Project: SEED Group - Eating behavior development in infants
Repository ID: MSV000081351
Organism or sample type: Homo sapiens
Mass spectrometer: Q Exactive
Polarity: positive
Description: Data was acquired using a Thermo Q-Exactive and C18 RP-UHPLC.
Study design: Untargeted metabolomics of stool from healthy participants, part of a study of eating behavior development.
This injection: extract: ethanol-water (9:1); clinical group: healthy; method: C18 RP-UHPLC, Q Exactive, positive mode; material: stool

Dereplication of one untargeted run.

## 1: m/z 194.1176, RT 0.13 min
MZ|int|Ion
58.066|0.16|C3H8N+ (C8H8O2 lost)
89.060|0.19|
98.060|0.07|C5H8NO+ (C6H8O lost)
133.086|0.04|
135.044|0.48|C8H7O2+ (C3H9N lost)
152.071|0.04|C8H10NO2+ (C3H6 lost)
168.974|0.04|
184.969|0.03|
191.941|0.08|
194.118|1.00|C11H16NO2+ precursor
-> Composition C11H16NO2+; not identified further.
Structure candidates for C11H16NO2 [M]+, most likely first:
- (4-carboxyphenyl)methyl-trimethylazanium, C[N+](C)(C)Cc1ccc(C(=O)O)cc1: 0.27
- other: 0.73

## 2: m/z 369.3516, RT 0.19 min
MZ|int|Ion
69.070|0.25|C5H9+
81.070|0.46|C6H9+
95.086|0.58|C7H11+
97.101|0.25|C7H13+
109.101|0.53|C8H13+
133.101|0.25|
135.117|0.55|C10H15+
147.117|0.83|C11H15+
161.133|0.65|C12H17+
369.352|1.00|C27H45+ precursor
-> Composition C27H45+; not identified further. Likely class: Steroids and steroid derivatives.

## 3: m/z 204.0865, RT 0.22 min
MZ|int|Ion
60.045|0.27|C2H6NO+ (C6H8O4 lost)
84.044|0.51|C4H6NO+ (C4H8O4 lost)
84.081|0.86|C5H10N+ (C3H4O5 lost)
84.960|0.47|
90.977|0.14|
126.055|1.00|C6H8NO2+ (C2H6O3 lost)
129.102|0.20|
130.086|0.23|C6H12NO2+ (C2H2O3 lost)
138.055|0.26|C7H8NO2+ (CH6O3 lost)
200.974|0.18|
-> Composition C8H14NO5+; not identified further.

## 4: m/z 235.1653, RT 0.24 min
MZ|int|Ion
81.034|0.12|C5H5O+ (C5H18N2O3 lost)
84.081|1.00|C5H10N+ (C5H13NO4 lost)
86.096|0.86|C5H12N+ (C5H11NO4 lost)
103.123|0.13|C5H15N2+ (C5H8O4 lost)
164.107|0.33|C10H14NO+ (H9NO3 lost)
182.118|0.27|C10H16NO2+ (2 H2O + NH3 lost)
199.144|0.23|C10H19N2O2+ (2 H2O lost)
200.128|0.16|C10H18NO3+ (H2O + NH3 lost)
217.155|0.13|C10H21N2O3+ (H2O lost)
235.165|0.31|C10H23N2O4+ precursor
-> Ion C10H23N2O4+, likely [M+H]+ of C10H22N2O4; structure open. Likely class: Organooxygen compounds.
Structure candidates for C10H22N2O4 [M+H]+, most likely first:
- 1-(5-aminopentylamino)-3,4,5-trihydroxypentan-2-one, NCCCCCNCC(=O)C(O)C(O)CO: 0.39
- NCCCCCNCC1OC(O)C(O)C1O (in silico): 0.03
- other: 0.58

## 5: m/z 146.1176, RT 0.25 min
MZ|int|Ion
60.081|0.40|C3H10N+ (C4H6O2 lost)
72.045|0.06|C3H6NO+ (C4H10O lost)
72.081|0.04|C4H10N+ (C3H6O2 lost)
84.081|0.46|C5H10N+ (C2H6O2 lost)
86.097|0.40|C5H12N+ (C2H4O2 lost)
87.044|0.83|C4H7O2+ (C3H9N lost)
128.107|0.31|C7H14NO+ (H2O lost)
129.110|0.04|
130.086|0.20|C6H12NO2+ (CH4 lost)
146.118|1.00|C7H16NO2+ precursor
-> Composition C7H16NO2+; not identified further.

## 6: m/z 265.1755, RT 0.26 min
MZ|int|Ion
84.081|1.00|C5H10N+ (C6H15NO5 lost)
86.097|0.86|C5H12N+ (C6H13NO5 lost)
103.123|0.20|C5H15N2+ (C6H10O5 lost)
122.071|0.18|
164.107|0.18|C10H14NO+ (CH11NO4 lost)
181.134|0.32|C10H17N2O+ (CH8O4 lost)
212.128|0.49|C11H18NO3+ (2 H2O + NH3 lost)
229.155|0.37|C11H21N2O3+ (2 H2O lost)
247.165|0.28|C11H23N2O4+ (H2O lost)
265.176|0.57|C11H25N2O5+ precursor
-> Ion C11H25N2O5+, likely [M+H]+ of C11H24N2O5; structure open. Likely class: Organooxygen compounds.
Structure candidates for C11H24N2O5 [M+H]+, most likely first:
- NCCCCCNCC(=O)C(O)C(O)C(O)CO (in silico): 0.13
- NCCCCCNC(C=O)C(O)C(O)C(O)CO (in silico): 0.03
- other: 0.84

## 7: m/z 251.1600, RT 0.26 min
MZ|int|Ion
70.065|0.09|C4H8N+ (C6H15NO5 lost)
72.081|1.00|C4H10N+ (C6H13NO5 lost)
84.081|0.08|C5H10N+ (C5H13NO5 lost)
198.112|0.33|C10H16NO3+ (2 H2O + NH3 lost)
215.139|0.19|C10H19N2O3+ (2 H2O lost)
216.123|0.35|C10H18NO4+ (H2O + NH3 lost)
232.118|0.10|
233.149|0.14|C10H21N2O4+ (H2O lost)
234.133|0.09|C10H20NO5+ (NH3 lost)
251.160|0.50|C10H23N2O5+ precursor
-> Ion C10H23N2O5+, likely [M+H]+ of C10H22N2O5; structure open.
Structure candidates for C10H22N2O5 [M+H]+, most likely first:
- NCCCCNCC(=O)C(O)C(O)C(O)CO (in silico): 0.05
- NCCCCNC1C(O)OC(CO)C(O)C1O (in silico): 0.04
- NCCCCNCC1(O)OC(CO)C(O)C1O (in silico): 0.04
- NCCCCNC(C=O)C(O)C(O)C(O)CO (in silico): 0.03
- other: 0.84

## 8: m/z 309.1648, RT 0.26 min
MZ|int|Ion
84.081|0.96|C5H10N+
110.060|0.15|C6H8NO+ (C6H17NO6 lost)
128.071|0.89|C6H10NO2+ (C6H15NO5 lost)
130.086|0.48|C6H12NO2+ (C6H13NO5 lost)
142.086|0.16|
159.113|0.27|C7H15N2O2+ (C5H10O5 lost)
225.124|1.00|C11H17N2O3+ (CH8O4 lost)
273.144|0.44|C12H21N2O5+ (2 H2O lost)
291.155|0.25|C12H23N2O6+ (H2O lost)
309.165|0.57|C12H25N2O7+ precursor
-> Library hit: fructosyl-lysine; C12H24N2O7; [M+H]+; NC(CCCCNCC(=O)C(O)C(O)C(O)CO)C(=O)O.

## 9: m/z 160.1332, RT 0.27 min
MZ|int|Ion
55.055|0.09|C4H7+ (C4H11NO2 lost)
60.081|0.26|C3H10N+ (C5H8O2 lost)
83.049|0.06|C5H7O+ (C3H11NO lost)
86.060|0.06|C4H8NO+ (C4H10O lost)
86.097|0.41|C5H12N+ (C3H6O2 lost)
87.100|0.04|
101.060|0.44|C5H9O2+ (C3H9N lost)
133.035|0.04|
142.123|0.18|C8H16NO+ (H2O lost)
160.133|1.00|C8H18NO2+ precursor
-> Composition C8H18NO2+; not identified further.

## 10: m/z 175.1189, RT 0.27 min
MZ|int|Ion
60.056|0.67|
70.065|1.00|C4H8N+ (C2H7N3O2 lost)
72.081|0.18|C4H10N+ (C2H5N3O2 lost)
86.096|0.11|
114.055|0.12|
116.071|0.72|C5H10NO2+ (CH5N3 lost)
130.097|0.26|C5H12N3O+ (CH3NO lost)
158.093|0.24|C6H12N3O2+ (NH3 lost)
159.077|0.11|
175.119|0.87|C6H15N4O2+ precursor
-> Level 2: Arginine | C6H14N4O2 | [M+H]+ | N=C(N)NCCCC(N)C(=O)O Stereochemistry is not determined.

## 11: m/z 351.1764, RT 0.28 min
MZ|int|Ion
72.081|0.20|C4H10N+
86.097|0.08|C5H12N+
150.091|0.23|C9H12NO+
168.066|0.11|C8H10NO3+ (C6H17NO5 lost)
189.123|0.15|C8H17N2O3+ (C6H10O5 lost)
216.123|0.11|C10H18NO4+ (C4H9NO4 lost)
267.134|1.00|C13H19N2O4+ (CH8O4 lost)
297.144|0.15|C14H21N2O5+ (3 H2O lost)
315.155|0.27|C14H23N2O6+ (2 H2O lost)
333.165|0.11|C14H25N2O7+ (H2O lost)
-> Ion C14H27N2O8+, likely [M+H]+ of C14H26N2O8; structure open.

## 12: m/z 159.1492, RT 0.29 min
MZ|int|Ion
57.034|0.04|C3H5O+ (C5H14N2 lost)
60.081|0.06|C3H10N+ (C5H9NO lost)
69.070|0.04|C5H9+ (C3H10N2O lost)
72.081|0.08|C4H10N+ (C4H9NO lost)
86.060|0.14|C4H8NO+ (C4H11N lost)
86.097|1.00|C5H12N+ (C3H7NO lost)
101.060|0.11|
103.123|0.05|C5H15N2+ (C3H4O lost)
142.123|0.50|C8H16NO+ (NH3 lost)
159.149|0.43|C8H19N2O+ precursor
-> Level 2: C3:0 Cadaverine | C8H18N2O | [M+H]+ | CCC(=O)NCCCCCN Isomers are not excluded.

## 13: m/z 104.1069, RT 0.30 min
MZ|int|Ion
58.066|0.02|C3H8N+ (C2H6O lost)
60.081|0.16|C3H10N+ (C2H4O lost)
69.070|0.03|C5H9+ (H2O + NH3 lost)
86.096|0.36|C5H12N+ (H2O lost)
87.100|0.04|
104.107|1.00|C5H14NO+ precursor
-> Composition C5H14NO+; not identified further.

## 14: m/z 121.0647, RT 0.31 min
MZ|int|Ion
56.050|0.02|
74.060|0.03|
81.045|0.02|
91.054|0.26|C7H7+ (CH2O lost)
93.070|0.41|C7H9+ (CO lost)
94.073|0.02|
95.049|0.15|C6H7O+ (C2H2 lost)
103.054|0.33|C8H7+ (H2O lost)
105.045|0.02|
121.065|1.00|C8H9O+ precursor
-> Composition C8H9O+; not identified further.

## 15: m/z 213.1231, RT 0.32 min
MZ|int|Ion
70.065|1.00|C4H8N+ (C6H9NO3 lost)
72.081|0.03|
84.081|0.05|C5H10N+ (C5H7NO3 lost)
86.096|0.06|C5H12N+ (C5H5NO3 lost)
116.071|0.27|C5H10NO2+ (C5H7NO lost)
125.071|0.03|
167.118|0.07|C9H15N2O+ (CH2O2 lost)
195.113|0.70|C10H15N2O2+ (H2O lost)
196.116|0.14|
213.124|0.37|C10H17N2O3+ precursor
-> Composition C10H17N2O3+; not identified further. Likely class: Carboxylic acids and derivatives. May be an in-source fragment.

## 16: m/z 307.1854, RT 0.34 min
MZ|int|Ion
70.065|0.13|C4H8N+
84.081|0.33|C5H10N+
126.091|0.48|C7H12NO+ (C6H15NO5 lost)
128.107|0.16|C7H14NO+ (C6H13NO5 lost)
145.134|0.09|C7H17N2O+ (C6H10O5 lost)
223.144|1.00|C12H19N2O2+ (CH8O4 lost)
253.154|0.15|C13H21N2O3+ (3 H2O lost)
271.165|0.09|C13H23N2O4+ (2 H2O lost)
289.175|0.16|C13H25N2O5+ (H2O lost)
307.186|0.15|C13H27N2O6+ precursor
-> Ion C13H27N2O6+, likely [M+H]+ of C13H26N2O6; structure open. Likely class: Organooxygen compounds.
Structure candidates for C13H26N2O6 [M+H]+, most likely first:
- CC(=O)NCCCCCNCC(=O)C(O)C(O)C(O)CO (in silico): 0.18
- CC(=O)NCCCCCNCC1(O)OC(CO)C(O)C1O (in silico): 0.03
- other: 0.79

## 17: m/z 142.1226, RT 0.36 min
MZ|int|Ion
69.070|0.23|C5H9+ (C3H7NO lost)
71.049|0.09|C4H7O+ (C4H9N lost)
72.081|0.14|C4H10N+ (C4H6O lost)
74.060|0.11|C3H8NO+ (C5H8 lost)
84.081|0.39|C5H10N+ (C3H6O lost)
86.060|0.19|C4H8NO+ (C4H8 lost)
86.097|0.50|C5H12N+ (C3H4O lost)
100.076|0.16|C5H10NO+ (C3H6 lost)
123.055|0.16|
142.123|1.00|C8H16NO+ precursor
-> Composition C8H16NO+; not identified further.

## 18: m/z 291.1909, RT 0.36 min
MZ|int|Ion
84.081|0.06|C5H10N+
86.097|0.13|C5H12N+
128.107|0.08|C7H14NO+ (C6H13NO4 lost)
130.123|0.07|C7H16NO+ (C6H11NO4 lost)
142.123|0.06|C8H16NO+ (C5H11NO4 lost)
164.107|0.15|C10H14NO+ (C3H13NO4 lost)
178.123|0.06|C11H16NO+ (C2H11NO4 lost)
237.160|1.00|C13H21N2O2+ (3 H2O lost)
238.163|0.07|
291.191|0.08|C13H27N2O5+ precursor
-> Best ion formula, uncertain: C13H27N2O5+.
Structure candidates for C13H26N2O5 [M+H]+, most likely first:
- CCC(=O)NCCCCCNCC(=O)C(O)C(O)CO (in silico): 0.13
- other: 0.87

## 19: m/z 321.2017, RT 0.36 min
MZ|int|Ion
70.065|0.14|C4H8N+
84.081|0.43|C5H10N+
86.097|0.12|C5H12N+
140.107|0.30|C8H14NO+ (C6H15NO5 lost)
142.123|0.14|C8H16NO+ (C6H13NO5 lost)
164.107|0.10|C10H14NO+ (C4H15NO5 lost)
237.160|1.00|C13H21N2O2+ (CH8O4 lost)
267.170|0.17|C14H23N2O3+ (3 H2O lost)
303.191|0.17|C14H27N2O5+ (H2O lost)
321.202|0.15|C14H29N2O6+ precursor
-> Ion C14H29N2O6+, likely [M+H]+ of C14H28N2O6; structure open.
Structure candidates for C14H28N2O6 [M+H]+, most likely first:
- CCC(=O)NCCCCCNCC(=O)C(O)C(O)C(O)CO (in silico): 0.20
- other: 0.80

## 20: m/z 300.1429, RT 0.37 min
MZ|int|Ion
121.065|0.91|C8H9O+ (C6H13NO5 lost)
139.123|0.15|
150.091|0.10|C9H12NO+ (C5H10O5 lost)
162.076|0.09|C6H12NO4+ (C8H10O2 lost)
167.118|0.07|
195.113|0.06|
264.123|0.10|C14H18NO4+ (2 H2O lost)
282.133|1.00|C14H20NO5+ (H2O lost)
283.136|0.06|
300.142|0.10|C14H22NO6+ precursor
-> Ion C14H22NO6+, likely [M+H]+ of C14H21NO6; structure open.
Structure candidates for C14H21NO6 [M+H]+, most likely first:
- Oc1ccc(CCNCC2(O)OCC(O)C(O)C2O)cc1 (in silico): 0.06
- OCC1OC(O)(CNCCc2ccc(O)cc2)C(O)C1O (in silico): 0.05
- other: 0.89

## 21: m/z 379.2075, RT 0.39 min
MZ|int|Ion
72.081|0.41|C4H10N+
150.091|0.37|C9H12NO+
182.118|0.18|C10H16NO2+ (C6H15NO6 lost)
198.112|0.14|C10H16NO3+ (C6H15NO5 lost)
216.123|0.25|C10H18NO4+ (C6H13NO4 lost)
217.155|0.19|C10H21N2O3+ (C6H10O5 lost)
295.165|1.00|C15H23N2O4+ (CH8O4 lost)
325.176|0.21|C16H25N2O5+ (3 H2O lost)
343.187|0.37|C16H27N2O6+ (2 H2O lost)
361.197|0.15|C16H29N2O7+ (H2O lost)
-> Ion C16H31N2O8+, likely [M+H]+ of C16H30N2O8; structure open. Likely class: Carboxylic acids and derivatives.
Structure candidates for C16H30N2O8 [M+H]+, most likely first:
- CC(C)C(NC(=O)C(NCC(=O)C(O)C(O)C(O)CO)C(C)C)C(=O)O (in silico): 0.12
- CC(C)C(NC(=O)C(NCC1(O)OC(CO)C(O)C1O)C(C)C)C(=O)O (in silico): 0.04
- other: 0.84

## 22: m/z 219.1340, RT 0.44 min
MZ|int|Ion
60.045|1.00|C2H6NO+ (C7H13NO3 lost)
70.065|0.47|C4H8N+ (C5H11NO4 lost)
84.081|0.21|
86.097|0.98|C5H12N+ (C4H7NO4 lost)
90.055|0.68|C3H8NO2+ (C6H11NO2 lost)
116.071|0.21|
132.102|0.88|C6H14NO2+ (C3H5NO2 lost)
173.129|0.74|C8H17N2O2+ (CH2O2 lost)
202.107|0.24|C9H16NO4+ (NH3 lost)
207.113|0.24|
-> Level 3: C9H18N2O4 | [M+H]+ | Serylleucine or isomer | CC(C)CC(NC(=O)C(N)CO)C(=O)O Alternative with the same formula: Ser-Ile (CCC(C)C(NC(=O)C(N)CO)C(=O)O).

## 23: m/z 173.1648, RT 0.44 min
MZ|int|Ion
57.070|0.07|C4H9+ (C5H12N2O lost)
72.081|0.34|C4H10N+ (C5H11NO lost)
84.081|0.10|C5H10N+ (C4H11NO lost)
86.097|1.00|C5H12N+ (C4H9NO lost)
100.076|0.11|C5H10NO+ (C4H11N lost)
114.091|0.65|C6H12NO+ (C3H9N lost)
128.107|0.08|C7H14NO+ (C2H7N lost)
131.118|0.31|C6H15N2O+ (C3H6 lost)
156.138|0.88|C9H18NO+ (NH3 lost)
173.165|0.52|C9H21N2O+ precursor
-> Ion C9H21N2O+, likely [M+H]+ of C9H20N2O; structure open. Likely class: Carboximidic acids and derivatives.
Structure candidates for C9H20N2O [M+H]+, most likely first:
- N-(5-aminopentyl)butanamide, CCCC(=O)NCCCCCN (in silico): 0.10
- N-(5-aminopentyl)-2-methylpropanamide, CC(C)C(=O)NCCCCCN: 0.09
- other: 0.81

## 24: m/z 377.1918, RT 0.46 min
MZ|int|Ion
72.081|0.18|C4H10N+
116.071|0.38|C5H10NO2+
150.091|0.32|C9H12NO+
180.102|0.11|C10H14NO2+ (C6H15NO6 lost)
198.113|0.17|C10H16NO3+ (C6H13NO5 lost)
215.139|0.23|C10H19N2O3+ (C6H10O5 lost)
216.123|0.88|C10H18NO4+ (C6H11NO4 lost)
293.149|1.00|C15H21N2O4+ (CH8O4 lost)
341.171|0.96|C16H25N2O6+ (2 H2O lost)
359.182|0.26|C16H27N2O7+ (H2O lost)
-> Ion C16H29N2O8+, likely [M+H]+ of C16H28N2O8; structure open. Likely class: Carboxylic acids and derivatives.
Structure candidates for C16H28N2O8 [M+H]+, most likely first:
- CC(C)C(NCC(=O)C(O)C(O)C(O)CO)C(=O)N1CCCC1C(=O)O (in silico): 0.09
- CC(C)C(NCC1(O)OC(CO)C(O)C1O)C(=O)N1CCCC1C(=O)O (in silico): 0.05
- other: 0.86

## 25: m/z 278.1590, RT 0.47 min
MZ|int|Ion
70.065|0.25|C4H8N+
86.097|0.25|C5H12N+ (C7H12O6 lost)
116.071|1.00|C5H10NO2+ (C7H14O4 lost)
136.076|0.97|C8H10NO+ (C4H14O5 lost)
145.073|0.19|
196.133|0.09|C11H18NO2+ (CH6O4 lost)
214.144|0.62|C11H20NO3+ (CH2O2 + H2O lost)
232.154|0.17|C11H22NO4+ (CH2O2 lost)
242.139|0.51|C12H20NO4+ (2 H2O lost)
260.149|0.77|C12H22NO5+ (H2O lost)
-> Ion C12H24NO6+, likely [M+H]+ of C12H23NO6; structure open.

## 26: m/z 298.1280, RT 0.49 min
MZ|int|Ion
110.071|0.18|
120.081|0.44|C8H10N+ (C6H10O6 lost)
131.058|0.18|
132.081|0.19|C9H10N+ (C5H10O6 lost)
156.080|0.19|
198.091|0.17|C13H12NO+ (CH8O5 lost)
216.102|0.19|C13H14NO2+ (CH6O4 lost)
234.113|1.00|C13H16NO3+ (CH2O2 + H2O lost)
262.107|0.93|C14H16NO4+ (2 H2O lost)
280.118|0.92|C14H18NO5+ (H2O lost)
-> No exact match. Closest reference: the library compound, O=CC(NC(Cc1ccccc1)C(=O)O)C(O)C(O)C(O)CO ([M+H]+ 328.1391), shifted by -30.0106 (-CH2O). Likely C14H19NO6, observed as [M+H]+. The link is tentative.

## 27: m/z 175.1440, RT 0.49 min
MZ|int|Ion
69.070|0.25|C5H9+ (C3H10N2O2 lost)
74.024|0.11|C2H4NO2+ (C6H15N lost)
86.097|0.52|C5H12N+ (C3H7NO2 lost)
102.055|0.84|C4H8NO2+ (C4H11N lost)
112.076|0.42|C6H10NO+ (C2H9NO lost)
129.102|1.00|C6H13N2O+ (C2H6O lost)
130.086|0.40|C6H12NO2+ (C2H7N lost)
157.142|0.10|
158.118|0.47|C8H16NO2+ (NH3 lost)
175.144|0.79|C8H19N2O2+ precursor
-> Ion C8H19N2O2+, likely [M+H]+ of C8H18N2O2; structure open.
Structure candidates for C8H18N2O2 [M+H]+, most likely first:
- ethyl N-(5-aminopentyl)carbamate, CCOC(=O)NCCCCCN: 0.13
- CC(O)C(=O)NCCCCCN (in silico): 0.07
- other: 0.80

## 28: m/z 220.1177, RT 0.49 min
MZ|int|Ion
60.045|0.17|
86.097|0.18|C5H12N+ (C4H6O5 lost)
90.055|1.00|C3H8NO2+ (C6H10O3 lost)
116.034|0.16|C4H6NO3+ (C5H12O2 lost)
124.076|0.13|C7H10NO+ (C2H8O4 lost)
132.102|0.15|
175.087|0.16|
184.097|0.24|C9H14NO3+ (2 H2O lost)
202.107|0.31|C9H16NO4+ (H2O lost)
220.118|0.30|C9H18NO5+ precursor
-> [M+H]+ of C9H17NO5. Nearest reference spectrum pantothenic acid, CC(C)(CO)C(O)C(=O)NCCC(=O)O; the fit is partial, so an isomer is as likely. Compound class: Organooxygen compounds.

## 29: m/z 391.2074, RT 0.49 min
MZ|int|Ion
86.097|0.19|C5H12N+
116.071|0.36|C5H10NO2+
164.107|0.26|C10H14NO+
212.128|0.16|C11H18NO3+ (C6H13NO5 lost)
229.155|0.21|C11H21N2O3+ (C6H10O5 lost)
230.139|0.78|C11H20NO4+ (C6H11NO4 lost)
307.165|1.00|C16H23N2O4+ (CH8O4 lost)
337.176|0.09|C17H25N2O5+ (3 H2O lost)
355.187|0.88|C17H27N2O6+ (2 H2O lost)
373.197|0.19|C17H29N2O7+ (H2O lost)
-> Ion C17H31N2O8+, likely [M+H]+ of C17H30N2O8; structure open. Likely class: Carboxylic acids and derivatives.
Structure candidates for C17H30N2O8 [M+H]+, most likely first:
- CC(C)CC(NCC(=O)C(O)C(O)C(O)CO)C(=O)N1CCCC1C(=O)O (in silico): 0.15
- other: 0.85

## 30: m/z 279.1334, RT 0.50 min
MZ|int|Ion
70.065|0.18|C4H8N+ pyrrolinium (proline/pyrrolidine immonium)
86.097|0.04|C5H12N+ (C9H7NO4 lost)
91.054|0.04|C7H7+ benzyl/tropylium
114.055|0.05|C5H8NO2+ (C9H11NO2 lost)
116.071|1.00|C5H10NO2+ (C9H9NO2 lost)
119.049|0.06|C8H7O+ (C6H12N2O3 lost)
136.076|0.94|C8H10NO+ tyrosine immonium
137.079|0.04|
262.107|0.04|C14H16NO4+ (NH3 lost)
279.134|0.14|C14H19N2O4+ precursor
-> Putatively tyrosyl-proline (C14H18N2O4, [M+H]+): NC(Cc1ccc(O)cc1)C(=O)N1CCCC1C(=O)O Regioisomers cannot be ruled out by MS2. Compound class: Carboxylic acids and derivatives.

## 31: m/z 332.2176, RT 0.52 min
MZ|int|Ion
72.081|0.40|C4H10N+
84.081|0.23|C5H10N+
86.097|1.00|C5H12N+
116.071|0.20|C5H10NO2+
128.107|0.20|C7H14NO+
158.118|0.12|C8H16NO2+ (C7H14N2O3 lost)
172.133|0.12|C9H18NO2+ (C6H12N2O3 lost)
185.165|0.44|C10H21N2O+ (C5H9NO4 lost)
186.124|0.09|C8H16N3O2+ (C7H14O3 lost)
213.160|0.15|C11H21N2O2+ (C4H9NO3 lost)
-> Ion C15H30N3O5+, likely [M+H]+ of C15H29N3O5; structure open.
Structure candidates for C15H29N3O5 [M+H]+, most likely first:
- Leu-Val-Thr, CC(C)CC(N)C(=O)NC(C(=O)NC(C(=O)O)C(C)O)C(C)C: 0.08
- Ile-Val-Thr, CCC(C)C(N)C(=O)NC(C(=O)NC(C(=O)O)C(C)O)C(C)C: 0.03
- other: 0.89

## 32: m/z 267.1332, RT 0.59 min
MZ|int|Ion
56.050|0.11|C3H6N+
70.065|0.18|C4H8N+ (C9H11NO4 lost)
74.060|1.00|C3H8NO+ (C10H11NO3 lost)
84.081|0.09|C5H10N+ (C8H9NO4 lost)
86.097|0.12|C5H12N+ (C8H7NO4 lost)
116.071|0.11|C5H10NO2+ (C8H9NO2 lost)
120.081|0.41|C8H10N+ phenylalanine immonium
166.086|0.53|C9H12NO2+ (C4H7NO2 lost)
221.129|0.09|C12H17N2O2+ (CH2O2 lost)
267.134|0.14|C13H19N2O4+ precursor
-> H-Thr-Phe-OH, C13H18N2O4, [M+H]+, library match (level 2). SMILES CC(O)C(N)C(=O)NC(Cc1ccccc1)C(=O)O. Belongs to Organic acids and derivatives / Carboxylic acids and derivatives.

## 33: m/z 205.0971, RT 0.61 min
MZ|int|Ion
118.065|0.09|C8H8N+ (C3H5NO2 lost)
132.081|0.05|C9H10N+ (C2H3NO2 lost)
144.081|0.14|C10H10N+ (CH3NO2 lost)
146.060|0.84|C9H8NO+ (C2H5NO lost)
147.063|0.03|
159.092|0.09|C10H11N2+ (CH2O2 lost)
170.060|0.04|C11H8NO+ (H2O + NH3 lost)
188.071|1.00|C11H10NO2+ (NH3 lost)
189.074|0.05|
-> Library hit: Tryptophan; C11H12N2O2; [M+H]+; c12ccccc1c(CC(N)C(=O)O)c[nH]2. Could also be O=C(O)CNCc1c[nH]c2ccccc12. Compound class: Organoheterocyclic compounds > Indoles and derivatives.

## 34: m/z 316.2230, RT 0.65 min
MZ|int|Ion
69.070|0.02|
70.065|0.06|C4H8N+
86.096|1.00|C5H12N+
87.100|0.02|
116.071|0.10|C5H10NO2+
157.097|0.02|
173.128|0.06|C8H17N2O2+ (C7H13NO2 lost)
199.180|0.37|C11H23N2O+ (C4H7NO3 lost)
203.139|0.06|C9H19N2O3+ (C6H11NO lost)
227.175|0.10|C12H23N2O2+ (C3H7NO2 lost)
-> Ion C15H30N3O4+, likely [M+H]+ of C15H29N3O4; structure open.
Structure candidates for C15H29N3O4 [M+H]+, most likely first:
- Ile-Ile-Ala, CCC(C)C(N)C(=O)NC(C(=O)NC(C)C(=O)O)C(C)CC: 0.09
- Leu-Leu-Ala, CC(C)CC(N)C(=O)NC(CC(C)C)C(=O)NC(C)C(=O)O: 0.06
- Ile-Leu-Ala, CCC(C)C(N)C(=O)NC(CC(C)C)C(=O)NC(C)C(=O)O: 0.06
- Leu-Ile-Ala, CCC(C)C(NC(=O)C(N)CC(C)C)C(=O)NC(C)C(=O)O: 0.05
- other: 0.74

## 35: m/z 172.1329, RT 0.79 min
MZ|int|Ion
70.065|0.13|C4H8N+ (C5H10O2 lost)
84.081|0.13|C5H10N+ (C4H8O2 lost)
84.960|0.11|
86.097|0.21|C5H12N+ (C4H6O2 lost)
98.096|0.71|C6H12N+ (C3H6O2 lost)
116.071|0.38|C5H10NO2+ (C4H8 lost)
126.091|0.15|C7H12NO+ (C2H6O lost)
143.118|0.13|
144.102|0.34|C7H14NO2+ (C2H4 lost)
172.133|1.00|C9H18NO2+ precursor
-> Ion C9H18NO2+, likely [M+H]+ of C9H17NO2; structure open.

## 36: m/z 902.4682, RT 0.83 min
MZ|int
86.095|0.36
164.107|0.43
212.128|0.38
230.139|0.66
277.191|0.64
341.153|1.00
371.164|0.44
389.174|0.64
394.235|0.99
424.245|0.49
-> Unassigned.

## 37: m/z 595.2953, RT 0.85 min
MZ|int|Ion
70.065|0.12|C4H8N+
116.071|0.22|C5H10NO2+
138.053|0.19|C5H9NNaO2+
235.105|0.17|C10H16N2NaO3+
336.190|0.16|C15H27N3NaO4+
378.200|0.22|C17H29N3NaO5+
402.201|0.23|C19H29N3NaO5+ (C7H15NO5 lost)
433.242|0.33|C20H34N4NaO5+ (C6H10O5 lost)
475.253|0.55|
595.296|1.00|C26H44N4NaO10+ precursor
-> Ion C26H44N4NaO10+, likely [M+Na]+ of C26H44N4O10; structure open.

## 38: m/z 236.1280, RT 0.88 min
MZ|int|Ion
70.065|0.13|C4H8N+ (C9H10O3 lost)
84.081|0.05|C5H10N+ (C8H8O3 lost)
86.096|0.13|C5H12N+ (C8H6O3 lost)
119.073|0.18|C8H9N+•
120.081|0.06|C8H10N+ (C5H8O3 lost)
160.079|0.05|
172.112|0.11|C12H14N+ (CH2O2 + H2O lost)
190.123|1.00|C12H16NO+ (CH2O2 lost)
191.126|0.06|
236.128|0.16|C13H18NO3+ precursor
-> Ion C13H18NO3+, likely [M+H]+ of C13H17NO3; structure open. Likely class: Carboxylic acids and derivatives.
Structure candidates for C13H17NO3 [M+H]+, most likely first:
- CC(=O)C(C)NC(Cc1ccccc1)C(=O)O (in silico): 0.19
- other: 0.81
